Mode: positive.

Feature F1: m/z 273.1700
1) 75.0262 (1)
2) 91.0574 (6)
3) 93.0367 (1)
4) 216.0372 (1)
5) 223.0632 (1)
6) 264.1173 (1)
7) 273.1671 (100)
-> Unassigned. RT 4.5 min.

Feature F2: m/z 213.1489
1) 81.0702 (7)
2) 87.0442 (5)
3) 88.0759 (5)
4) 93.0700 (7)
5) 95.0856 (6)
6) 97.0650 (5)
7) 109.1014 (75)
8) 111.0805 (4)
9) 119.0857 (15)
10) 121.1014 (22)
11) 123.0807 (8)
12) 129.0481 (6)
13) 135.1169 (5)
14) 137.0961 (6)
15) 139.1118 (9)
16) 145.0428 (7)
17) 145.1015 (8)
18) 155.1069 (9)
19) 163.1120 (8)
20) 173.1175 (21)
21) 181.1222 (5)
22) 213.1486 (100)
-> Composition C12H21O3+; not identified further. RT 5.7 min.
Peak formulas, by exact mass: 81.0702: C6H9+ | 87.0442: C4H7O2+ | 93.0700: C7H9+ | 95.0856: C7H11+ | 97.0650: C6H9O+ | 109.1014: C8H13+ | 111.0805: C7H11O+ | 119.0857: C9H11+ | 121.1014: C9H13+ | 123.0807: C8H11O+ | 135.1169: C10H15+ | 137.0961: C9H13O+ | 139.1118: C9H15O+ | 145.1015: C11H13+ | 155.1069: C9H15O2+ | 163.1120: C11H15O+ | 173.1175: C9H17O3+ | 181.1222: C11H17O2+ | 213.1486: C12H21O3+ precursor

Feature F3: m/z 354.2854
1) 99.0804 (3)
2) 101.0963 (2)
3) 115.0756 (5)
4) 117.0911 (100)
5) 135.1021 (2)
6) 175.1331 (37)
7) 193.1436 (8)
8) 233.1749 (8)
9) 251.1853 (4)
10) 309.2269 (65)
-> C17H40NO6+; most likely C17H36O6 as [M+NH4]+. No structure assigned. Class: Organooxygen compounds. RT 5.5 min.
Candidates for C17H36O6 [M+NH4]+, with the chance of each: 0.43 CCOCC(C)OCC(C)OCC(C)OCC(C)OCC(C)O | 0.11 CCOC(C)COC(C)COC(C)COC(C)COC(C)CO | 0.03 CCOCCCOCCCOCCCOCCCOCCCO (in silico) | 0.43 not listed
Peak formulas, by exact mass: 115.0756: C6H11O2+ | 117.0911: C6H13O2+ | 175.1331: C9H19O3+ | 193.1436: C9H21O4+ | 251.1853: C12H27O5+ | 309.2269: C15H33O6+

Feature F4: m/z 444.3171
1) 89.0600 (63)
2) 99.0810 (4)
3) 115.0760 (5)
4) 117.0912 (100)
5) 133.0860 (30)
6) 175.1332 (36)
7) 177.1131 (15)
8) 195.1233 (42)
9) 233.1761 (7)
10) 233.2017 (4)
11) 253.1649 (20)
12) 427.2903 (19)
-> C20H46NO9+; most likely C20H42O9 as [M+NH4]+. No structure assigned. Class: Organooxygen compounds. RT 5.5 min.
Candidates for C20H42O9 [M+NH4]+, with the chance of each: 0.15 CC(CO)OCC(C)OCC(C)OCC(C)OCCOCCOCCOCCO (in silico) | 0.04 CC(O)COC(C)COC(C)COC(C)COCCOCCOCCOCCO (in silico) | 0.81 not listed
Peak formulas, by exact mass: 89.0600: C4H9O2+ | 115.0760: C6H11O2+ | 117.0912: C6H13O2+ | 133.0860: C6H13O3+ | 175.1332: C9H19O3+ | 177.1131: C8H17O4+ | 195.1233: C8H19O5+ | 253.1649: C11H25O6+ | 427.2903: C20H43O9+

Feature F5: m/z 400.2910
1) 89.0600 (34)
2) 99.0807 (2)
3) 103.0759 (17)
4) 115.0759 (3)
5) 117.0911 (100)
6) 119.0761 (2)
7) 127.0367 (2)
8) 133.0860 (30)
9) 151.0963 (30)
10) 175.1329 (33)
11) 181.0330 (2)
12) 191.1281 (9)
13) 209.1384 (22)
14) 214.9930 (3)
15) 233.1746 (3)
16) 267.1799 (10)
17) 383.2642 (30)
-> C18H42NO8+; most likely C18H38O8 as [M+NH4]+. No structure assigned. Class: Organooxygen compounds. RT 5.3 min.
Candidates for C18H38O8 [M+NH4]+, with the chance of each: 0.06 CC(CO)OCC(C)OCC(C)OCC(C)OCCOCCOCCO (in silico) | 0.04 OCCCOCCCOCCCOCCCOCCOCCOCCO (in silico) | 0.90 not listed
Peak formulas, by exact mass: 89.0600: C4H9O2+ | 103.0759: C5H11O2+ | 117.0911: C6H13O2+ | 133.0860: C6H13O3+ | 151.0963: C6H15O4+ | 175.1329: C9H19O3+ | 191.1281: C9H19O4+ | 209.1384: C9H21O5+ | 267.1799: C12H27O6+ | 383.2642: C18H39O8+

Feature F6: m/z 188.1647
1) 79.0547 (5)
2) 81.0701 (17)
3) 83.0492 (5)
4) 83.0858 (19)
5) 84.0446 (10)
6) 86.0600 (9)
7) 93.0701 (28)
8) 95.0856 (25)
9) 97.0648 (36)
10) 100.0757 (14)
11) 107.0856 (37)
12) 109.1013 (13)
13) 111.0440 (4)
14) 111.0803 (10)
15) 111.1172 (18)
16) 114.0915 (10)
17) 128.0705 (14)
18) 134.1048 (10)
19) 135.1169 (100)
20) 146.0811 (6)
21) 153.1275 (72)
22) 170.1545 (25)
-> Composition C10H22NO2+; not identified further. RT 5.1 min.
Peak formulas, by exact mass: 79.0547: C6H7+ | 81.0701: C6H9+ | 83.0492: C5H7O+ | 83.0858: C6H11+ | 84.0446: C4H6NO+ | 86.0600: C4H8NO+ | 93.0701: C7H9+ | 95.0856: C7H11+ | 97.0648: C6H9O+ | 100.0757: C5H10NO+ | 107.0856: C8H11+ | 109.1013: C8H13+ | 111.0803: C7H11O+ | 111.1172: C8H15+ | 114.0915: C6H12NO+ | 135.1169: C10H15+ | 153.1275: C10H17O+ | 170.1545: C10H20NO+

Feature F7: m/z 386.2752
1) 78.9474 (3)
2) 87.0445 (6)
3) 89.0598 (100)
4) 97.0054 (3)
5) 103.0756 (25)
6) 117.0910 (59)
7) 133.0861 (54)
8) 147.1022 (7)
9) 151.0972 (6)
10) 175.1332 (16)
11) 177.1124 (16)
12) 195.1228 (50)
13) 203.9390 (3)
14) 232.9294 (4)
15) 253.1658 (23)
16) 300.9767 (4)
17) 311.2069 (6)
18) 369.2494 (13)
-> C17H40NO8+; most likely C17H36O8 as [M+NH4]+. No structure assigned. Class: Organooxygen compounds. RT 4.7 min.
Candidates for C17H36O8 [M+NH4]+, with the chance of each: 0.16 CC(CO)OCC(C)OCC(C)OCCOCCOCCOCCO (in silico) | 0.84 not listed
Peak formulas, by exact mass: 87.0445: C4H7O2+ | 89.0598: C4H9O2+ | 103.0756: C5H11O2+ | 117.0910: C6H13O2+ | 133.0861: C6H13O3+ | 147.1022: C7H15O3+ | 151.0972: C6H15O4+ | 175.1332: C9H19O3+ | 177.1124: C8H17O4+ | 195.1228: C8H19O5+ | 253.1658: C11H25O6+ | 311.2069: C14H31O7+ | 369.2494: C17H37O8+

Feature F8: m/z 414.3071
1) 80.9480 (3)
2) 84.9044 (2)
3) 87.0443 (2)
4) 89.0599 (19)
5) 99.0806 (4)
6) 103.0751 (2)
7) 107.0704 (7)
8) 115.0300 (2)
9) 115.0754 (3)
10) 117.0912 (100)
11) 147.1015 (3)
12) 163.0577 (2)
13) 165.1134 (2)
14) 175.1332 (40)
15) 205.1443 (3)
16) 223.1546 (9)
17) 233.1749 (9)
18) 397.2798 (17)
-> C19H44NO8+; most likely C19H40O8 as [M+NH4]+. No structure assigned. RT 5.8 min.
Candidates for C19H40O8 [M+NH4]+, with the chance of each: 0.12 CC(CO)OCC(C)OCC(C)OCC(C)OCC(C)OCCOCCO (in silico) | 0.05 COCC(O)COC(C)COC(C)COC(C)COC(C)COC(C)CO | 0.03 OCCCOCCCOCCCOCCCOCCCOCCOCCO (in silico) | 0.80 not listed
Peak formulas, by exact mass: 89.0599: C4H9O2+ | 107.0704: C4H11O3+ | 117.0912: C6H13O2+ | 175.1332: C9H19O3+ | 223.1546: C10H23O5+ | 397.2798: C19H41O8+

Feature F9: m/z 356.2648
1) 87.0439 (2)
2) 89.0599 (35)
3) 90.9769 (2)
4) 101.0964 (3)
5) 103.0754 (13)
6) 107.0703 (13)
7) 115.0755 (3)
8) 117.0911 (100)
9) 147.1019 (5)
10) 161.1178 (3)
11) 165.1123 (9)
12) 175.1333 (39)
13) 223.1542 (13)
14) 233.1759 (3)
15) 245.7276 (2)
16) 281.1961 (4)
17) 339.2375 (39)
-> C16H38NO7+; most likely C16H34O7 as [M+NH4]+. No structure assigned. Class: Organooxygen compounds. RT 5.1 min.
Candidates for C16H34O7 [M+NH4]+, with the chance of each: 0.14 CC(CO)OCC(C)OCC(C)OCC(C)OCCOCCO (in silico) | 0.11 CC(O)COC(C)COC(C)COC(C)COCCOCCO | 0.03 OCCCOCCCOCCCOCCCOCCOCCO (in silico) | 0.72 not listed
Peak formulas, by exact mass: 89.0599: C4H9O2+ | 103.0754: C5H11O2+ | 107.0703: C4H11O3+ | 117.0911: C6H13O2+ | 147.1019: C7H15O3+ | 165.1123: C7H17O4+ | 175.1333: C9H19O3+ | 223.1542: C10H23O5+ | 339.2375: C16H35O7+

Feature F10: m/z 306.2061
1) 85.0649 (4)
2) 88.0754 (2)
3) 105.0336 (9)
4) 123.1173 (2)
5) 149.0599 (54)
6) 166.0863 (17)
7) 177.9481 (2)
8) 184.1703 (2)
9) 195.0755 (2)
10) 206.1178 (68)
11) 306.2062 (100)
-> C18H28NO3+; most likely C18H27NO3 as [M+H]+. No structure assigned. Class: Benzene and substituted derivatives. RT 4.7 min.
Candidates for C18H27NO3 [M+H]+, with the chance of each: 0.20 CC1(C)CC(O)CC(C)(C)N1CCOC(=O)c1ccccc1 (in silico) | 0.80 not listed
Peak formulas, by exact mass: 85.0649: C5H9O+ | 105.0336: C7H5O+ | 149.0599: C9H9O2+ | 166.0863: C9H12NO2+ | 206.1178: C12H16NO2+ | 306.2062: C18H28NO3+ precursor

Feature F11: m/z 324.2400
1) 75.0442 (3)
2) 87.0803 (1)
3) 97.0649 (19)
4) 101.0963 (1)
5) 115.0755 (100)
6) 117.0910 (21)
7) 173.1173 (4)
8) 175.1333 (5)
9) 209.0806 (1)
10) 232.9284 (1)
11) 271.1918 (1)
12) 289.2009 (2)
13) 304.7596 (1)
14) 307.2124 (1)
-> C15H34NO6+; most likely C15H30O6 as [M+NH4]+. No structure assigned. RT 5.5 min.
Peak formulas, by exact mass: 97.0649: C6H9O+ | 115.0755: C6H11O2+ | 117.0910: C6H13O2+ | 173.1173: C9H17O3+ | 175.1333: C9H19O3+

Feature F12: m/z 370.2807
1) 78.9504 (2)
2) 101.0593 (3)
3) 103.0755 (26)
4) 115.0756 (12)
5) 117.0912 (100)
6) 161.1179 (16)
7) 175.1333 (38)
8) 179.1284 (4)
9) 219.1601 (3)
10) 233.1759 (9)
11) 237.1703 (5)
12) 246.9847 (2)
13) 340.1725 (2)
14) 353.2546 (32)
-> C17H40NO7+; most likely C17H36O7 as [M+NH4]+. No structure assigned. Class: Organooxygen compounds. RT 5.6 min.
Peak formulas, by exact mass: 103.0755: C5H11O2+ | 115.0756: C6H11O2+ | 117.0912: C6H13O2+ | 161.1179: C8H17O3+ | 175.1333: C9H19O3+ | 237.1703: C11H25O5+ | 353.2546: C17H37O7+

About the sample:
Source given for the study: environmental samples
Acquired on: Q Exactive
Study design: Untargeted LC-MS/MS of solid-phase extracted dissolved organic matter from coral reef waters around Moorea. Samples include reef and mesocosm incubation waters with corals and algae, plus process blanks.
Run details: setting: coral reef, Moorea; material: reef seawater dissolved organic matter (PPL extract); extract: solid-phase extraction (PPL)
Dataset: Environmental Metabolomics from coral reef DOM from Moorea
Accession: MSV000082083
